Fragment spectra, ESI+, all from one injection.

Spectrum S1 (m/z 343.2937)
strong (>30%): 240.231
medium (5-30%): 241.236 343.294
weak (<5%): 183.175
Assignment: The ion is C19H39N2O3+. Likely class: Carboxylic acids and derivatives. Estimated probability 1.00. RT = 6.7 min.
Peaks:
240.231 C15H30NO+ (C4H9NO2 lost)
343.294 C19H39N2O3+ (precursor)

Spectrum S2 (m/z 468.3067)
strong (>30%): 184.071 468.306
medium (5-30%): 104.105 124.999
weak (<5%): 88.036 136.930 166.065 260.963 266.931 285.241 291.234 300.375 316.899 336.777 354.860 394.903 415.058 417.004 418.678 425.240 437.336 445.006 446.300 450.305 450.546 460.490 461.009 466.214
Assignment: The ion is C22H47NO7P+. Likely class: Glycerophospholipids. Estimated probability 0.98. RT = 7.7 min.
Peaks:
124.999 C2H6O4P+
166.065 C12H8N+
184.071 C9H12O4+•
285.241 C17H33O3+ (C5H14NO4P lost)
468.306 C22H47NO7P+ (precursor)

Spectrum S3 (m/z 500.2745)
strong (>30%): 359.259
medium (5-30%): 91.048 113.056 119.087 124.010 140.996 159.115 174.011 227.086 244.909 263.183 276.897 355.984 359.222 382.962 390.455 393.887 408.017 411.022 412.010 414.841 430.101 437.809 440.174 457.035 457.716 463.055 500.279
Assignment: LPE 20:5, C25H42NO7P, [M+H]+; lysophosphatidylethanolamine by its class-specific fragments. The chain is known only by its carbons and double bonds. RT = 7.7 min.
Peaks:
159.115 C12H15+
227.086 C18H11+
359.222 C22H31O4+ (C3H12NO3P lost)
359.259 C23H35O3+ (C2H8NO4P lost)
500.279 C25H43NO7P+ (precursor)

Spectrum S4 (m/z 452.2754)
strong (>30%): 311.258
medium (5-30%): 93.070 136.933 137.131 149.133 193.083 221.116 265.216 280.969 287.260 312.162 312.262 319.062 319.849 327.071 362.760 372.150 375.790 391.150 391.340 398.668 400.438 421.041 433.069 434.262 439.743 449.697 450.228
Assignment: lysophosphatidylethanolamine; LPE 16:1; C21H42NO7P; [M+H]+. RT = 7.7 min.
Peaks:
93.070 C7H9+
137.131 C10H17+
149.133 C11H17+
221.116 C13H17O3+
265.216 C17H29O2+ (C4H14NO5P lost)
311.258 C19H35O3+ (C2H8NO4P lost)

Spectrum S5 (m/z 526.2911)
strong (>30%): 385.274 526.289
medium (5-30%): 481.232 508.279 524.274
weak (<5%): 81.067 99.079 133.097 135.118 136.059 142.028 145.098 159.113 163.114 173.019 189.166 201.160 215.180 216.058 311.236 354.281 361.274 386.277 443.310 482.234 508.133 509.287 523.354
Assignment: Fragments are those of a lysophosphatidylethanolamine. Mass fits LPE 22:6, C27H44NO7P, as [M+H]+. RT = 8.2 min.
Peaks:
99.079 C6H11O+
136.059 C4H10NO4+
311.236 C22H31O+
361.274 C23H37O3+ (C4H8NO4P lost)
385.274 C25H37O3+ (C2H8NO4P lost)
481.232 C25H38O7P+ (C2H7N lost)
508.279 C27H43NO6P+ (H2O lost)
509.287 C27H44NO6P+•
526.289 C27H45NO7P+ (precursor)

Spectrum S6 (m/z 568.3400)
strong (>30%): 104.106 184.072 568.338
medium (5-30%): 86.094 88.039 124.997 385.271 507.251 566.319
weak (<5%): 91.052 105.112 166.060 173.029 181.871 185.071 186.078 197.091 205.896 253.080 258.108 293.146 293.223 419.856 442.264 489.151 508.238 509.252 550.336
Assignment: lysophosphatidylcholine; LPC 22:6; C30H50NO7P; [M+H]+. RT = 8.2 min.
Peaks:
88.039 C3H6NO2+
104.106 C5H14NO+
184.072 C5H15NO4P+
258.108 C8H21NO6P+
568.338 C30H51NO7P+ (precursor)

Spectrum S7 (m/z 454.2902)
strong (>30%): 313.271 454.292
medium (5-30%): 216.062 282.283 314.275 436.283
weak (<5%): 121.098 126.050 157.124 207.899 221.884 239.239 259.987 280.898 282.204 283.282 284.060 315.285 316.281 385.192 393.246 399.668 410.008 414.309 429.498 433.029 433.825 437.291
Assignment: LPE 16:0, C21H44NO7P, [M+H]+; lysophosphatidylethanolamine by its class-specific fragments. RT = 8.4 min.
Peaks:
216.062 C5H15NO6P+
313.271 C19H37O3+ (C2H8NO4P lost)
436.283 C21H43NO6P+ (H2O lost)
454.292 C21H45NO7P+ (precursor)

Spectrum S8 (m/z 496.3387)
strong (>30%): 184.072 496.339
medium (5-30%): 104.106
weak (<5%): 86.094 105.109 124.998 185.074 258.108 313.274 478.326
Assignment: Lipid: LPC 16:0 (C24H50NO7P, [M+H]+). RT = 8.4 min.
Peaks:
104.106 C5H14NO+
184.072 C5H15NO4P+
258.108 C8H21NO6P+
313.274 C19H37O3+ (C5H14NO4P lost)
478.326 C24H49NO6P+ (H2O lost)
496.339 C24H51NO7P+ (precursor)

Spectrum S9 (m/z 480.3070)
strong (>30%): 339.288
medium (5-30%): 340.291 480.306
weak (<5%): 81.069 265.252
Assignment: Level 3: LPE 18:1 | C23H46NO7P | [M+H]+. RT = 8.4 min.
Peaks:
265.252 C18H33O+
339.288 C21H39O3+ (C2H8NO4P lost)
480.306 C23H47NO7P+ (precursor)

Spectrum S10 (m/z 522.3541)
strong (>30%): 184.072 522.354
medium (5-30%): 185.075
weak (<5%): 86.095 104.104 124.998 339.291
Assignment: The ion is C26H53NO7P+. Likely class: Glycerophospholipids. Estimated probability 1.00. RT = 8.5 min.
Peaks:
184.072 C5H15NO4P+
522.354 C26H53NO7P+ (precursor)

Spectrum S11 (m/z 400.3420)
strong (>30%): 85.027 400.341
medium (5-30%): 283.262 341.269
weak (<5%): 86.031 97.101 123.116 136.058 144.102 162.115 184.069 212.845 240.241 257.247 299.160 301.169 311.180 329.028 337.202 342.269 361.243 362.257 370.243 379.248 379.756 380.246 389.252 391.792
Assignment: acylcarnitine; CAR 16:0; C23H45NO4; [M+H]+. RT = 8.7 min.
Peaks:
85.027 C4H5O2+
97.101 C7H13+
144.102 C7H14NO2+
283.262 C18H35O2+ (C5H11NO2 lost)
341.269 C20H37O4+ (C3H9N lost)
400.341 C23H46NO4+ (precursor)

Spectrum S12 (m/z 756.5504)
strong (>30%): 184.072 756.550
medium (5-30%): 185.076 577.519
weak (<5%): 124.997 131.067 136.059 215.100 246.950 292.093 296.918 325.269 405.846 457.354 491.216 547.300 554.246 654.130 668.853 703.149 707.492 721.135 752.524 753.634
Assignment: Level 3: PC 34:3 | C42H78NO8P | [M+H]+. RT = 9.2 min.
Peaks:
184.072 C5H15NO4P+
577.519 C37H69O4+ (C5H10NO4P lost)
756.550 C42H79NO8P+ (precursor)

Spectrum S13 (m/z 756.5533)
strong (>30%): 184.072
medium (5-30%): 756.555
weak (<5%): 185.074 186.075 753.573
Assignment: PC 34:3, C42H78NO8P, [M+H]+; phosphatidylcholine by its class-specific fragments. RT = 9.7 min.
Peaks:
184.072 C5H15NO4P+
756.555 C42H79NO8P+ (precursor)

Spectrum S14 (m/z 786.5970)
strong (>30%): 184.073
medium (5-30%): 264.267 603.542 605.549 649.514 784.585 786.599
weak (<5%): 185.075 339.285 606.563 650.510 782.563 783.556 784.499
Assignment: phosphatidylcholine; PC 36:2; C44H84NO8P; [M+H]+. RT = 9.9 min.
Peaks:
184.073 C5H15NO4P+
264.267 C18H34N+
605.549 C39H73O4+ (C5H12NO4P lost)
786.599 C44H85NO8P+ (precursor)

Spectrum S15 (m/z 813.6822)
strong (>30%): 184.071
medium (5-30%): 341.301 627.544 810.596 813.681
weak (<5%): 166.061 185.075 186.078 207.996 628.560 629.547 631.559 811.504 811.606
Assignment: [M+H]+ of SM 42:2;O2, C47H93N2O6P (rule-based lipid annotation). RT = 10.0 min.
Peaks:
184.071 C5H15NO4P+
627.544 C38H76O4P+ (C9H18N2O2 lost)
813.681 C47H94N2O6P+ (precursor)

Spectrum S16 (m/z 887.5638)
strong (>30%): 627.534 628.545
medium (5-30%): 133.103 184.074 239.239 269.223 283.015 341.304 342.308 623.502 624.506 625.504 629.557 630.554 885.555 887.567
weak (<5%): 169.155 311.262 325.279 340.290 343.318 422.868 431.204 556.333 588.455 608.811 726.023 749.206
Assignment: C47H84O13P+; most likely C47H83O13P as [M+H]+. No structure assigned. Likely class: Glycerophospholipids. Estimated probability 0.91. RT = 10.2 min.
Peaks:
283.015 C15H8O4P+
341.304 C21H41O3+
625.504 C37H69O7+
627.534 C41H71O4+
629.557 C38H78O4P+
887.567 C47H84O13P+ (precursor)

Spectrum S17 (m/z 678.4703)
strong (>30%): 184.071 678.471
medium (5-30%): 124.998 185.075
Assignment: The ion is C35H69NO9P+. Likely class: Glycerophospholipids. Estimated probability 0.99. RT = 10.5 min.
Peaks:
124.998 C2H6O4P+
184.071 C9H12O4+•
678.471 C35H69NO9P+ (precursor)

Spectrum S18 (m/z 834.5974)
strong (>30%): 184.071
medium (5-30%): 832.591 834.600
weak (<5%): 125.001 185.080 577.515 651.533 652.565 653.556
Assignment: PC 40:6, C48H84NO8P, [M+H]+; phosphatidylcholine by its class-specific fragments. RT = 10.6 min.
Peaks:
184.071 C9H12O4+•
185.080 C9H13O4+
834.600 C48H85NO8P+ (precursor)

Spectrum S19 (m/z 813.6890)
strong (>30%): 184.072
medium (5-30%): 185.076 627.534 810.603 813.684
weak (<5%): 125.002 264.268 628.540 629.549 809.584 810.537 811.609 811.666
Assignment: C47H94N2O6P+; most likely C47H93N2O6P as [M+H]+. No structure assigned. Likely class: Sphingolipids. Estimated probability 0.92. RT = 10.7 min.
Peaks:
184.072 C5H15NO4P+
813.684 C47H94N2O6P+ (precursor)

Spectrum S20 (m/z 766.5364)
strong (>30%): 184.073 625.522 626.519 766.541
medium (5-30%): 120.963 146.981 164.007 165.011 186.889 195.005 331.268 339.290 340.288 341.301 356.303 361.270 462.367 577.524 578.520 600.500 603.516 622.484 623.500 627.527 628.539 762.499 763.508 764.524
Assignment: The ion is C43H77NO8P+. Likely class: Glycerophospholipids. Estimated probability 0.98. RT = 10.8 min.
Peaks:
184.073 C5H15NO4P+
195.005 C5H8O6P+
339.290 C21H39O3+
361.270 C23H37O3+
462.367 C25H53NO4P+
577.524 C40H67NO+•
622.484 C40H64NO4+ (C3H13O4P lost)
625.522 C41H69O4+ (C2H8NO4P lost)
766.541 C43H77NO8P+ (precursor)

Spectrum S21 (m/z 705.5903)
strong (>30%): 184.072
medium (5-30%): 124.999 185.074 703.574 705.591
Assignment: Level 3: SM 34:0;O2 | C39H81N2O6P | [M+H]+. Sum composition; the individual chains are not resolved. RT = 10.9 min.
Peaks:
124.999 C2H6O4P+
184.072 C5H15NO4P+
705.591 C39H82N2O6P+ (precursor)

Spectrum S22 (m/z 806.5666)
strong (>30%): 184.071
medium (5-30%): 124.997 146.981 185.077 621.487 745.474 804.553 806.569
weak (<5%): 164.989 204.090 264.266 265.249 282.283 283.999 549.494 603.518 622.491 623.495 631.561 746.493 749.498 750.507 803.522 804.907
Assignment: C46H81NO8P+; most likely C46H80NO8P as [M+H]+. No structure assigned. Likely class: Glycerophospholipids. Estimated probability 0.91. RT = 10.9 min.
Peaks:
184.071 C5H15NO4P+
806.569 C46H81NO8P+ (precursor)

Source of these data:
Species: Mus musculus
Acquired on: Bruker impact HD (Q-TOF)
Study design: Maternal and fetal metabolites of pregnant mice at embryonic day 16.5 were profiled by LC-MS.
Time: embryonic day 16.5
Project: Maternal and fetal metabolites GF/SPF E16.5 (mouse)
